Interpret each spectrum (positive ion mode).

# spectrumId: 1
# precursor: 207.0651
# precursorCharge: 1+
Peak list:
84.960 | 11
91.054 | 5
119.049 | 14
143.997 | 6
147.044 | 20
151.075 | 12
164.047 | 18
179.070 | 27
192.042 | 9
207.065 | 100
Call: Ion formula C11H11O4+; adduct and structure open. Confidence 1.00. Elutes at 4.9 min.
Fragment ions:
- 91.054 C7H7+
- 119.049 C8H7O+ loss of C3H4O3
- 147.044 C9H7O2+ loss of C2H4O2
- 151.075 C9H11O2+ loss of C2O2
- 164.047 C9H8O3+•
- 179.070 C10H11O3+ loss of CO
- 192.042 C10H8O4+•
- 207.065 C11H11O4+ precursor

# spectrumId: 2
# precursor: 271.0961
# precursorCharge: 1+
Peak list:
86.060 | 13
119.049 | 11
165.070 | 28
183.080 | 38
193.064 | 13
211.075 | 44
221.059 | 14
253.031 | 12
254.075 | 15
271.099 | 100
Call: Unassigned. Elutes at 4.5 min.

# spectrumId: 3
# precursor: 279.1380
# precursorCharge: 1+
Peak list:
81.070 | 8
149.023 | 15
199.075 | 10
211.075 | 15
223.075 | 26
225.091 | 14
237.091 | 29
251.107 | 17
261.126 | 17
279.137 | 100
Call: Ion formula C19H19O2+; adduct and structure open. Confidence 1.00. Elutes at 4.3 min.
Fragment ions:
- 81.070 C6H9+
- 199.075 C13H11O2+ loss of C6H8
- 211.075 C14H11O2+ loss of C5H8
- 223.075 C15H11O2+ loss of C4H8
- 225.091 C15H13O2+ loss of C4H6
- 237.091 C16H13O2+ loss of C3H6
- 251.107 C17H15O2+ loss of C2H4
- 261.126 C19H17O+ loss of H2O
- 279.137 C19H19O2+ precursor

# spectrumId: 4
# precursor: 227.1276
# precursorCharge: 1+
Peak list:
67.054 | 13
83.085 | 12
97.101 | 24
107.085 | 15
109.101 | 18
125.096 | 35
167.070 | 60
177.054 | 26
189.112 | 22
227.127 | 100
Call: Ion formula C12H19O4+; adduct and structure open. May be an in-source fragment. Confidence 0.99. Elutes at 4.6 min.
Fragment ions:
- 67.054 C5H7+
- 83.085 C6H11+
- 97.101 C7H13+
- 107.085 C8H11+
- 109.101 C8H13+
- 125.096 C8H13O+
- 167.070 C9H11O3+ loss of C3H8O
- 189.112 C9H17O4+ loss of C3H2
- 227.127 C12H19O4+ precursor

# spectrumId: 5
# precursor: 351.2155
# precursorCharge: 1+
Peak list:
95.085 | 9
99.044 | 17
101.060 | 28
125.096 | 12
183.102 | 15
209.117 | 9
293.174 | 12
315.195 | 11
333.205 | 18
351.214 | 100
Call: Unknown. Elutes at 4.4 min.

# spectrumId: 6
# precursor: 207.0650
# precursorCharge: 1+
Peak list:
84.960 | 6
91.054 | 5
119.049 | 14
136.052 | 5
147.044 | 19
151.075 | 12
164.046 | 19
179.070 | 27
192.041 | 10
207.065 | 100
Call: Ion C11H11O4+, likely [M+H]+ of C11H10O4; structure open. Confidence 0.97. Elutes at 4.7 min.
Fragment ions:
- 91.054 C7H7+
- 119.049 C8H7O+ loss of C3H4O3
- 136.052 C8H8O2+•
- 147.044 C9H7O2+ loss of C2H4O2
- 151.075 C9H11O2+ loss of C2O2
- 164.046 C9H8O3+•
- 179.070 C10H11O3+ loss of CO
- 192.041 C10H8O4+•
- 207.065 C11H11O4+ precursor

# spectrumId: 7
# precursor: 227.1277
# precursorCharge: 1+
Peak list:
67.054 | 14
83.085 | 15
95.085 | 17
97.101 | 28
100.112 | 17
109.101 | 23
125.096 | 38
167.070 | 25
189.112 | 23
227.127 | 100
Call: Ion formula C12H19O4+; adduct and structure open. Confidence 0.99. Elutes at 5.2 min.
Fragment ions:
- 67.054 C5H7+
- 83.085 C6H11+
- 95.085 C7H11+
- 97.101 C7H13+
- 109.101 C8H13+
- 125.096 C8H13O+
- 167.070 C9H11O3+ loss of C3H8O
- 189.112 C9H17O4+ loss of C3H2
- 227.127 C12H19O4+ precursor

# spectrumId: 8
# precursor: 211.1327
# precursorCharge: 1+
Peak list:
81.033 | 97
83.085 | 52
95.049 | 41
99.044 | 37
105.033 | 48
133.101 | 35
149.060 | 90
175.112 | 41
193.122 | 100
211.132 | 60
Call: Ion formula C12H19O3+; adduct and structure open. Confidence 1.00. Elutes at 4.9 min.
Fragment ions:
- 81.033 C5H5O+
- 83.085 C6H11+
- 95.049 C6H7O+
- 99.044 C5H7O2+
- 105.033 C7H5O+
- 133.101 C10H13+ loss of C2H6O3
- 149.060 C9H9O2+ loss of C3H10O
- 175.112 C12H15O+ loss of 2 H2O
- 193.122 C12H17O2+ loss of H2O
- 211.132 C12H19O3+ precursor

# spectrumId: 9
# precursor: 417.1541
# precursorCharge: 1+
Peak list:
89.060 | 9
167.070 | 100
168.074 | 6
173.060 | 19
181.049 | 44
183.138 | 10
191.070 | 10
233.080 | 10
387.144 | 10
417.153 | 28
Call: Ion formula C22H25O8+; adduct and structure open. Confidence 0.98. Elutes at 4.7 min.
Fragment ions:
- 89.060 C4H9O2+
- 167.070 C9H11O3+
- 173.060 C11H9O2+
- 181.049 C9H9O4+
- 183.138 C11H19O2+
- 191.070 C11H11O3+
- 233.080 C13H13O4+
- 387.144 C21H23O7+ loss of CH2O
- 417.153 C22H25O8+ precursor

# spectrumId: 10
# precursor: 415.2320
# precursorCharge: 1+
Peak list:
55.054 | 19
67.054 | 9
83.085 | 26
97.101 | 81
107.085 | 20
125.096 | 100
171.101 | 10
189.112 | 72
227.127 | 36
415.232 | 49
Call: Ion formula C21H35O8+; adduct and structure open. Confidence 0.94. Elutes at 4.8 min.
Fragment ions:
- 55.054 C4H7+
- 67.054 C5H7+
- 83.085 C6H11+
- 97.101 C7H13+
- 107.085 C8H11+
- 125.096 C8H13O+
- 171.101 C9H15O3+
- 189.112 C9H17O4+
- 227.127 C12H19O4+
- 415.232 C21H35O8+ precursor

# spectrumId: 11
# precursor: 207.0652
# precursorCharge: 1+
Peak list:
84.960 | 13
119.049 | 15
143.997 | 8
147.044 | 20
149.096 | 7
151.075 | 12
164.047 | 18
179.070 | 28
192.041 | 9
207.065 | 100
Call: Ion formula C11H11O4+; adduct and structure open. Confidence 1.00. Elutes at 4.3 min.
Fragment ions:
- 119.049 C8H7O+ loss of C3H4O3
- 147.044 C9H7O2+ loss of C2H4O2
- 151.075 C9H11O2+ loss of C2O2
- 164.047 C9H8O3+•
- 179.070 C10H11O3+ loss of CO
- 192.041 C10H8O4+•
- 207.065 C11H11O4+ precursor

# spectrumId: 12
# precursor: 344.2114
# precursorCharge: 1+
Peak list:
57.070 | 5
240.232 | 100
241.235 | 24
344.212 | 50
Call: No annotation. Elutes at 5.2 min.

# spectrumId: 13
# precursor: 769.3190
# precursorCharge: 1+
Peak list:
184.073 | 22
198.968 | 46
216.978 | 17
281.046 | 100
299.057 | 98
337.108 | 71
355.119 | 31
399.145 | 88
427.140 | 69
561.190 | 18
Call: Unknown. Elutes at 5.0 min.

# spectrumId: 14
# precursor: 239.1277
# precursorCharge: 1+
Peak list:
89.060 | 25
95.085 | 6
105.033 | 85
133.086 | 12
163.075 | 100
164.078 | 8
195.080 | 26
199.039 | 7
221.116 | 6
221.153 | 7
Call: Ion C13H19O4+, likely [M+H]+ of C13H18O4; structure open. Confidence 0.89. Elutes at 4.4 min.
Fragment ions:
- 89.060 C4H9O2+
- 95.085 C7H11+
- 105.033 C7H5O+
- 133.086 C6H13O3+
- 163.075 C10H11O2+ loss of C3H8O2
- 221.116 C13H17O3+ loss of H2O

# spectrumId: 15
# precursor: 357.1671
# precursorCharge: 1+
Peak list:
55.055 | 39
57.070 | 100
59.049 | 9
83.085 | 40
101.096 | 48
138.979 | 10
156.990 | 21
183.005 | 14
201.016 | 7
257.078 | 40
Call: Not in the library, but it fragments like Bis(2-butoxyethyl) hydrogen phosphate (CCCCOCCOP(=O)(O)OCCOCCCC) offset by +58.0055 = +C2H2O2. Likely C14H29O8P, observed as [M+H]+. The formula is firmer than the structure. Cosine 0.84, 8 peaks. Elutes at 5.0 min.
Fragment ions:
- 55.055 C4H7+
- 57.070 C4H9+
- 59.049 C3H7O+
- 83.085 C6H11+
- 101.096 C6H13O+
- 156.990 C2H6O6P+
- 201.016 C4H10O7P+
- 257.078 C8H18O7P+

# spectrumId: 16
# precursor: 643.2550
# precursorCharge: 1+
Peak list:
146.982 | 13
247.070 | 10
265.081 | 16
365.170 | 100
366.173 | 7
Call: No annotation. Elutes at 5.0 min.

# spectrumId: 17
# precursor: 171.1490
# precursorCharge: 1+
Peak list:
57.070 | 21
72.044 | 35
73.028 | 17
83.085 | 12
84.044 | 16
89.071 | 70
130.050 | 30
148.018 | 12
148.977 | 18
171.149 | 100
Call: Ion C9H19N2O+, likely [M+H]+ of C9H18N2O; structure open. Confidence 0.95. Elutes at 5.3 min.
Chance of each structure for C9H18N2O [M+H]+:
- 3-Cyclohexyl-1,1-dimethylurea, CN(C)C(=O)NC1CCCCC1, p=0.15
- something else, p=0.85
Fragment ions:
- 57.070 C4H9+
- 72.044 C3H6NO+ loss of C6H13N
- 83.085 C6H11+ loss of C3H8N2O
- 84.044 C4H6NO+ loss of C5H13N
- 89.071 C3H9N2O+ loss of C6H10
- 171.149 C9H19N2O+ precursor

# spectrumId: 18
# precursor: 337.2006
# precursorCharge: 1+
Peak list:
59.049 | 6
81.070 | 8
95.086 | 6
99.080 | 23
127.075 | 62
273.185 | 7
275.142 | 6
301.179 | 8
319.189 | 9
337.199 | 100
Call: Unknown. Elutes at 4.7 min.

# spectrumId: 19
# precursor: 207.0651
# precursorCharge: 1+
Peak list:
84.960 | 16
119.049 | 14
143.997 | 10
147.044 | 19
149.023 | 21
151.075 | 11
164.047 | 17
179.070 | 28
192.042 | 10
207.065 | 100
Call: Ion formula C11H11O4+; adduct and structure open. Confidence 1.00. Elutes at 5.0 min.
Fragment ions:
- 119.049 C8H7O+ loss of C3H4O3
- 147.044 C9H7O2+ loss of C2H4O2
- 149.023 C8H5O3+ loss of C3H6O
- 151.075 C9H11O2+ loss of C2O2
- 164.047 C9H8O3+•
- 179.070 C10H11O3+ loss of CO
- 192.042 C10H8O4+•
- 207.065 C11H11O4+ precursor

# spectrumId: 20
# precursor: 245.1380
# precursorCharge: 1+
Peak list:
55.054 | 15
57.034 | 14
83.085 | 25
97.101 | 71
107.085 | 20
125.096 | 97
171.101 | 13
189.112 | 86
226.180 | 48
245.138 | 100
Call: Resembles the [M+H]+ spectrum of Diethyl 2-methyl-3-oxosuccinate (CCOC(=O)C(=O)C(C)C(=O)OCC, m/z 203.0914); the precursor differs by +C3H6. So [M+H]+ of C12H20O5. The link is tentative. Elutes at 4.6 min.
Fragment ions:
- 55.054 C4H7+
- 57.034 C3H5O+
- 83.085 C6H11+
- 97.101 C7H13+
- 107.085 C8H11+
- 125.096 C8H13O+
- 171.101 C9H15O3+ loss of C3H6O2
- 189.112 C9H17O4+ loss of C3H4O
- 245.138 C12H21O5+ precursor

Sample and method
Source given for the study: built environment
Acquired on: Q Exactive
Study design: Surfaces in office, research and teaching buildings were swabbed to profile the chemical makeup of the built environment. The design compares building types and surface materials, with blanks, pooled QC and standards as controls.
Method: C18 positive ESI Q Exactive Plus
Surface location: floor_by_exit
Setting: research building
Extract: 50% ethanol
Material: linoleum surface swab
Dataset: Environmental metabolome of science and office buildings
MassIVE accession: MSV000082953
